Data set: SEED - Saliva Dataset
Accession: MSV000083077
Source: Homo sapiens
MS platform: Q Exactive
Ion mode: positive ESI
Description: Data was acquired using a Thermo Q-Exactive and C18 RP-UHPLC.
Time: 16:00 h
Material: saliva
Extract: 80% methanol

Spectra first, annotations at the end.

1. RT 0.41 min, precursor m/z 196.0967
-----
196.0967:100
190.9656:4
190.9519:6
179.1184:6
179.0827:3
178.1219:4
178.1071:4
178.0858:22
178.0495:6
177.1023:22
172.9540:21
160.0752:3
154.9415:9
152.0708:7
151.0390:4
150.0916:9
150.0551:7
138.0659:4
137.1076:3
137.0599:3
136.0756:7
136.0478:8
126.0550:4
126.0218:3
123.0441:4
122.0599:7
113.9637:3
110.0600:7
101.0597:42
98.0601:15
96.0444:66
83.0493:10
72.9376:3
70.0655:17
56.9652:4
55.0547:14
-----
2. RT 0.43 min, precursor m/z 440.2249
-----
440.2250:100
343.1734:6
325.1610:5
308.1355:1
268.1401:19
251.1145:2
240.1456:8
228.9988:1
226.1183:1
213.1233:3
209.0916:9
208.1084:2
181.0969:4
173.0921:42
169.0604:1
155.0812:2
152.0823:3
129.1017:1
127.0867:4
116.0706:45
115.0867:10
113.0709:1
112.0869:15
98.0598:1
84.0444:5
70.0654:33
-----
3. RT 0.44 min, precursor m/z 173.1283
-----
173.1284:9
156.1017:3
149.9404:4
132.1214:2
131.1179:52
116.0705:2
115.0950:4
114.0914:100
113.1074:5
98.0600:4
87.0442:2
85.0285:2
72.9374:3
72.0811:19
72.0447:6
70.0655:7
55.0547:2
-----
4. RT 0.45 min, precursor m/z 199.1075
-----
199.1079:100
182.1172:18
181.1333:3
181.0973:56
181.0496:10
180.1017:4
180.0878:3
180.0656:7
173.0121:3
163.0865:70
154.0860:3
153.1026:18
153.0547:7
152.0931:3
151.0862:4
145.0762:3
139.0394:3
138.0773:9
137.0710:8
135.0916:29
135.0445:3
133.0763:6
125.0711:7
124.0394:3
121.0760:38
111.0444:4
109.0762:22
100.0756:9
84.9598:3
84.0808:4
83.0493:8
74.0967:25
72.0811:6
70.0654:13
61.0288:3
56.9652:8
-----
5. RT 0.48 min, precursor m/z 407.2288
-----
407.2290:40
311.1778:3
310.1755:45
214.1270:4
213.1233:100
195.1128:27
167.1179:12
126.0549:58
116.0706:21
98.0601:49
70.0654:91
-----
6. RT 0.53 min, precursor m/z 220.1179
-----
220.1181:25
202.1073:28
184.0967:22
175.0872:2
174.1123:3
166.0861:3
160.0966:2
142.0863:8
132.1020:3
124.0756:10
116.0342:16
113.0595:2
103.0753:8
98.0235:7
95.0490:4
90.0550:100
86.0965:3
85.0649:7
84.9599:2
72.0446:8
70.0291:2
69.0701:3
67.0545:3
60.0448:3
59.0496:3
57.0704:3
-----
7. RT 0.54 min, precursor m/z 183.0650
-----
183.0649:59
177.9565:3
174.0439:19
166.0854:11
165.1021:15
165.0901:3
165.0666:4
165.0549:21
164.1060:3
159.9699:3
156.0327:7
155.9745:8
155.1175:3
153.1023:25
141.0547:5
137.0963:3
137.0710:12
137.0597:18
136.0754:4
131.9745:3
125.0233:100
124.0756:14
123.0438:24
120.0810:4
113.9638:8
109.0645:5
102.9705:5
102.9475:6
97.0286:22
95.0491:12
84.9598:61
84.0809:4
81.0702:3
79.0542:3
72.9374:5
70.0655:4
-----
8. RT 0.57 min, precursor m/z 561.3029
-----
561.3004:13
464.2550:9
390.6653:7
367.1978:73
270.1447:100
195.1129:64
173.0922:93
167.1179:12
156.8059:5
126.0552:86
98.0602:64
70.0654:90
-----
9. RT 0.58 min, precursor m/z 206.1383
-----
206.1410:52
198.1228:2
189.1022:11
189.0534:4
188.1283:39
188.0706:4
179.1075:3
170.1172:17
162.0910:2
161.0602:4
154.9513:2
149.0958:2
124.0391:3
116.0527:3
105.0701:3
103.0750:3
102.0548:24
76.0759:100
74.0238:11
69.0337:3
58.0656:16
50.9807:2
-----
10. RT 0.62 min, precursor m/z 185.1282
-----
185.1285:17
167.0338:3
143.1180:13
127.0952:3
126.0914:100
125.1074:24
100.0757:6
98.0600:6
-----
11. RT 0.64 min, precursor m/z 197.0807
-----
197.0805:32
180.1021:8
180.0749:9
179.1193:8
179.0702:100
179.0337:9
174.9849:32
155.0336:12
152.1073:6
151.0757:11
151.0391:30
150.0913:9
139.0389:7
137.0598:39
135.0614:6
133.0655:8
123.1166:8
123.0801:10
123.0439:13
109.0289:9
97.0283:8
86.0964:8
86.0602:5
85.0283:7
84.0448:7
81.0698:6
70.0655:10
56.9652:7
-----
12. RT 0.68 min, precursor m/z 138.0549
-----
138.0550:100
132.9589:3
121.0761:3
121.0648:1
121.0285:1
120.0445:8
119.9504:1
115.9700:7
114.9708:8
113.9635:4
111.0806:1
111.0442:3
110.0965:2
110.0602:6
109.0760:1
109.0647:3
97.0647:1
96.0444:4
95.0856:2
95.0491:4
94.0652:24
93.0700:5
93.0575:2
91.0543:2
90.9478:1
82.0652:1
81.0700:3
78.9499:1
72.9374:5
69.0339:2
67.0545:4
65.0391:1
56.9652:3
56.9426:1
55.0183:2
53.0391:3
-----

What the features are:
1 (196.0967): Likely formula C10H13NO3 ([M+H]+, ion C10H14NO3+).
Peak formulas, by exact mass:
  55.0547 C4H7+
  70.0655 C4H8N+
  83.0493 C5H7O+
  96.0444 C5H6NO+
  98.0601 C5H8NO+ loss of C5H6O2
  101.0597 C5H9O2+ loss of C5H5NO
  110.0600 C6H8NO+ loss of C4H6O2
  122.0599 C7H8NO+ loss of C3H6O2
  123.0441 C7H7O2+ loss of C3H7NO
  126.0550 C6H8NO2+ loss of C4H6O
  136.0756 C8H10NO+ loss of C2H4O2
  137.0599 C8H9O2+ loss of C2H5NO
  150.0551 C8H8NO2+ loss of C2H6O
  150.0916 C9H12NO+ loss of CH2O2
  151.0390 C8H7O3+ loss of C2H7N
  152.0708 C8H10NO2+ loss of C2H4O
  160.0752 C10H10NO+ loss of 2 H2O
  178.0858 C10H12NO2+ loss of H2O
  196.0967 C10H14NO3+ (precursor)
2 (440.2249): Likely formula C18H29N7O6 ([M+H]+, ion C18H30N7O6+).
Peak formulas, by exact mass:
  70.0654 C4H8N+
  84.0444 C4H6NO+
  112.0869 C5H10N3+
  115.0867 C5H11N2O+
  116.0706 C5H10NO2+
  127.0867 C6H11N2O+
  152.0823 C7H10N3O+
  173.0921 C7H13N2O3+
  181.0969 C9H13N2O2+
  209.0916 C10H13N2O3+
  213.1233 C10H17N2O3+
  240.1456 C10H18N5O2+
  268.1401 C11H18N5O3+
  325.1610 C13H21N6O4+
  343.1734 C13H23N6O5+ loss of C5H7NO
  440.2250 C18H30N7O6+ (precursor)
Structure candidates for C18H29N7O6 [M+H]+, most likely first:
  N=C(N)NCCCC(NC(=O)C1CCC(=O)N1)C(=O)NCC(=O)N1CCCC1C(=O)O (in silico) 21%
  not listed 79%
3 (173.1283): Neutral formula C8H16N2O2 ([M+H]+); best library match N-(4-acetamidobutyl)acetamide, SMILES CC(=O)NCCCCNC(C)=O.
Peak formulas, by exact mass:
  55.0547 C4H7+
  70.0655 C4H8N+
  72.0447 C3H6NO+
  72.0811 C4H10N+
  113.1074 C6H13N2+ loss of C2H4O2
  114.0914 C6H12NO+ loss of C2H5NO
  116.0705 C5H10NO2+ loss of C3H7N
  131.1179 C6H15N2O+ loss of C2H2O
  173.1284 C8H17N2O2+ (precursor)
4 (199.1075): Likely formula C9H14N2O3 ([M+H]+, ion C9H15N2O3+).
Peak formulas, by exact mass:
  61.0288 C2H5O2+
  70.0654 C4H8N+
  72.0811 C4H10N+
  74.0967 C4H12N+
  83.0493 C5H7O+
  84.0808 C5H10N+
  100.0756 C5H10NO+ loss of C4H5NO2
  109.0762 C6H9N2+ loss of C3H6O3
  111.0444 C6H7O2+ loss of C3H8N2O
  121.0760 C7H9N2+ loss of C2H6O3
  125.0711 C6H9N2O+ loss of C3H6O2
  133.0763 C8H9N2+ loss of CH6O3
  135.0445 C8H7O2+ loss of CH8N2O
  135.0916 C8H11N2+ loss of CH2O2 + H2O
  137.0710 C7H9N2O+ loss of C2H6O2
  151.0862 C8H11N2O+ loss of CH4O2
  153.0547 C8H9O3+ loss of CH6N2
  153.1026 C8H13N2O+ loss of CH2O2
  154.0860 C8H12NO2+ loss of CH3NO
  163.0865 C9H11N2O+ loss of 2 H2O
  181.0973 C9H13N2O2+ loss of H2O
  199.1079 C9H15N2O3+ (precursor)
Structure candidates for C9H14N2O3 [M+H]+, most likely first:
  2-Methyl-3-(2',3',4'-trihydroxybutyl)pyrazine, Cc1nccnc1CC(O)C(O)CO 26%
  4-(6-methylpyrazin-2-yl)butane-1,2,3-triol, Cc1cncc(CC(O)C(O)CO)n1 22%
  not listed 52%
5 (407.2288): Likely formula C20H30N4O5 ([M+H]+, ion C20H31N4O5+).
Peak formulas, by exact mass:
  70.0654 C4H8N+
  98.0601 C5H8NO+
  116.0706 C5H10NO2+
  126.0549 C6H8NO2+
  167.1179 C9H15N2O+
  195.1128 C10H15N2O2+
  213.1233 C10H17N2O3+
  310.1755 C15H24N3O4+ loss of C5H7NO
  407.2290 C20H31N4O5+ (precursor)
Structure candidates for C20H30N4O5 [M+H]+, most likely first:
  O=C(O)C1CCCN1C(=O)C1CCCN1C(=O)C1CCCN1C(=O)C1CCCN1 (in silico) 22%
  O=C(OC(=O)C1CCCN1C(=O)C1CCCN1)C1CCCN1C(=O)C1CCCN1 4%
  not listed 74%
6 (220.1179): [M+H]+, C9H17NO5, CC(C)(CO)C(O)C(=O)NCCC(=O)O, pantothenic acid [level 2].
Peak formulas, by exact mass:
  57.0704 C4H9+
  59.0496 C3H7O+
  67.0545 C5H7+
  69.0701 C5H9+
  70.0291 C3H4NO+
  72.0446 C3H6NO+
  85.0649 C5H9O+
  86.0965 C5H12N+
  90.0550 C3H8NO2+
  95.0490 C6H7O+
  98.0235 C4H4NO2+
  103.0753 C5H11O2+
  113.0595 C6H9O2+
  116.0342 C4H6NO3+
  124.0756 C7H10NO+ loss of C2H8O4
  142.0863 C7H12NO2+ loss of C2H6O3
  160.0966 C7H14NO3+ loss of C2H4O2
  166.0861 C9H12NO2+ loss of 3 H2O
  174.1123 C8H16NO3+ loss of CH2O2
  184.0967 C9H14NO3+ loss of 2 H2O
  202.1073 C9H16NO4+ loss of H2O
  220.1181 C9H18NO5+ (precursor)
7 (183.0650): Likely formula C9H10O4 ([M+H]+, ion C9H11O4+).
Peak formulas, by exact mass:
  95.0491 C6H7O+ loss of C3H4O3
  97.0286 C5H5O2+ loss of C4H6O2
  109.0645 C7H9O+ loss of C2H2O3
  123.0438 C7H7O2+ loss of C2H4O2
  125.0233 C6H5O3+ loss of C3H6O
  137.0597 C8H9O2+ loss of CH2O2
  141.0547 C7H9O3+ loss of C2H2O
  165.0549 C9H9O3+ loss of H2O
  183.0649 C9H11O4+ (precursor)
8 (561.3029): Likely formula C27H40N6O7 ([M+H]+, ion C27H41N6O7+).
Peak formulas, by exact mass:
  70.0654 C4H8N+
  98.0602 C5H8NO+
  126.0552 C6H8NO2+
  167.1179 C9H15N2O+
  173.0922 C7H13N2O3+
  195.1129 C10H15N2O2+
  270.1447 C12H20N3O4+
  367.1978 C17H27N4O5+
  561.3004 C27H41N6O7+ (precursor)
Structure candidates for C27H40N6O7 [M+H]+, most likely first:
  O=C(O)CNC(=O)C1CCCN1C(=O)C1CCCN1C(=O)C1CCCN1C(=O)C1CCCN1C(=O)C1CCCN1 (in silico) 20%
  O=C(O)C1CCCN1C(=O)CNC(=O)C1CCCN1C(=O)C1CCCN1C(=O)C1CCCN1C(=O)C1CCCN1 (in silico) 3%
  not listed 77%
9 (206.1383): Putatively Dexpanthenol (C9H19NO4, [M+H]+): CC(C)(CO)C(O)C(=O)NCCCO.
Peak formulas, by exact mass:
  58.0656 C3H8N+
  74.0238 C2H4NO2+
  76.0759 C3H10NO+
  102.0548 C4H8NO2+
  103.0750 C5H11O2+
  170.1172 C9H16NO2+ loss of 2 H2O
  188.1283 C9H18NO3+ loss of H2O
  206.1410 C9H20NO4+ (precursor)
10 (185.1282): Composition C9H17N2O2+; not identified further.
Peak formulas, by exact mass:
  98.0600 C5H8NO+ loss of C4H9NO
  100.0757 C5H10NO+ loss of C4H7NO
  125.1074 C7H13N2+ loss of C2H4O2
  126.0914 C7H12NO+ loss of C2H5NO
  143.1180 C7H15N2O+ loss of C2H2O
  185.1285 C9H17N2O2+ (precursor)
11 (197.0807): Composition C10H13O4+; not identified further.
Peak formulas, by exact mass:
  81.0698 C6H9+
  85.0283 C4H5O2+
  97.0283 C5H5O2+
  109.0289 C6H5O2+ loss of C4H8O2
  123.0439 C7H7O2+ loss of C3H6O2
  123.0801 C8H11O+ loss of C2H2O3
  133.0655 C9H9O+ loss of CH2O2 + H2O
  137.0598 C8H9O2+ loss of C2H4O2
  139.0389 C7H7O3+ loss of C3H6O
  151.0391 C8H7O3+ loss of C2H6O
  151.0757 C9H11O2+ loss of CH2O2
  155.0336 C7H7O4+ loss of C3H6
  179.0702 C10H11O3+ loss of H2O
  197.0805 C10H13O4+ (precursor)
Structure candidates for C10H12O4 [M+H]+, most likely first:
  Xanthoxylin, COc1cc(O)c(C(C)=O)c(OC)c1 6%
  Purpuropyranone, CCC(O)C(=O)c1ccc(=O)oc1C 4%
  CC1C(O)C2OC1C1C(=O)CC(=O)C21 3%
  not listed 87%
12 (138.0549): Composition C7H8NO2+; not identified further.
Peak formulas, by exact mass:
  53.0391 C4H5+ loss of C3H3NO2
  55.0183 C3H3O+ loss of C4H5NO
  65.0391 C5H5+ loss of C2H3NO2
  67.0545 C5H7+ loss of C2HNO2
  69.0339 C4H5O+ loss of C3H3NO
  82.0652 C5H8N+ loss of C2O2
  94.0652 C6H8N+ loss of CO2
  95.0491 C6H7O+ loss of HNCO
  96.0444 C5H6NO+ loss of C2H2O
  110.0602 C6H8NO+ loss of CO
  111.0442 C6H7O2+ loss of HCN
  120.0445 C7H6NO+ loss of H2O
  121.0285 C7H5O2+ loss of NH3
  138.0550 C7H8NO2+ (precursor)
